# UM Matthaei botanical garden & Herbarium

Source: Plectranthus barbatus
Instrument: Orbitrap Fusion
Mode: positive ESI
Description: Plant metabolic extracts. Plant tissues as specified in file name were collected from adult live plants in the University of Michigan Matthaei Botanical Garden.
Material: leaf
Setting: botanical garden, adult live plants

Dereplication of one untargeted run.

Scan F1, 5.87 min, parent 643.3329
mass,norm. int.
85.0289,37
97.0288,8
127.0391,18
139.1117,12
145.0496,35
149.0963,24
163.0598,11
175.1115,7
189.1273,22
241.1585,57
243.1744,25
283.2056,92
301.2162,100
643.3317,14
The ion is C32H51O13+. (p = 0.99).
Annotated peaks: m/z 85.0289 C4H5O2+; m/z 97.0288 C5H5O2+; m/z 127.0391 C6H7O3+; m/z 139.1117 C9H15O+; m/z 145.0496 C6H9O4+; m/z 149.0963 C10H13O+; m/z 163.0598 C6H11O5+; m/z 175.1115 C12H15O+; m/z 189.1273 C13H17O+; m/z 241.1585 C17H21O+; m/z 243.1744 C17H23O+; m/z 283.2056 C20H27O+; m/z 301.2162 C20H29O2+; m/z 643.3317 precursor

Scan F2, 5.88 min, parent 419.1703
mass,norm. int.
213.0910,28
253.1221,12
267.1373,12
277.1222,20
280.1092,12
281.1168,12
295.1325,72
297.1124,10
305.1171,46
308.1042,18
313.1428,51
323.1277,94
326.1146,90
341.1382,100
The ion is C22H27O8+. Likely class: Prenol lipids. (p = 1.00).
Annotated peaks: m/z 213.0910 C14H13O2+; m/z 253.1221 C17H17O2+; m/z 267.1373 C18H19O2+; m/z 277.1222 C19H17O2+; m/z 280.1092 C18H16O3+•; m/z 281.1168 C18H17O3+; m/z 295.1325 C19H19O3+; m/z 297.1124 C18H17O4+; m/z 305.1171 C20H17O3+; m/z 308.1042 C19H16O4+•; m/z 313.1428 C19H21O4+; m/z 323.1277 C20H19O4+ (C2H8O4 lost); m/z 326.1146 C19H18O5+•; m/z 341.1382 C20H21O5+ (C2H6O3 lost)

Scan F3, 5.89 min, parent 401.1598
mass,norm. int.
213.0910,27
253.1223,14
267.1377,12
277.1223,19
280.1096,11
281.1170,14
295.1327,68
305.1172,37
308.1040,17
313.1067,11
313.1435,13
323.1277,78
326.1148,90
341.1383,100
C22H25O7+; most likely C22H24O7 as [M+H]+. No structure assigned. Likely class: Prenol lipids. (p = 0.87).
Annotated peaks: m/z 213.0910 C14H13O2+; m/z 253.1223 C17H17O2+; m/z 267.1377 C18H19O2+; m/z 277.1223 C19H17O2+; m/z 280.1096 C18H16O3+•; m/z 281.1170 C18H17O3+; m/z 295.1327 C19H19O3+; m/z 305.1172 C20H17O3+ (C2H8O4 lost); m/z 308.1040 C19H16O4+•; m/z 313.1067 C18H17O5+ (C4H8O2 lost); m/z 313.1435 C19H21O4+ (C3H4O3 lost); m/z 323.1277 C20H19O4+ (C2H6O3 lost); m/z 326.1148 C19H18O5+•; m/z 341.1383 C20H21O5+ (C2H4O2 lost)
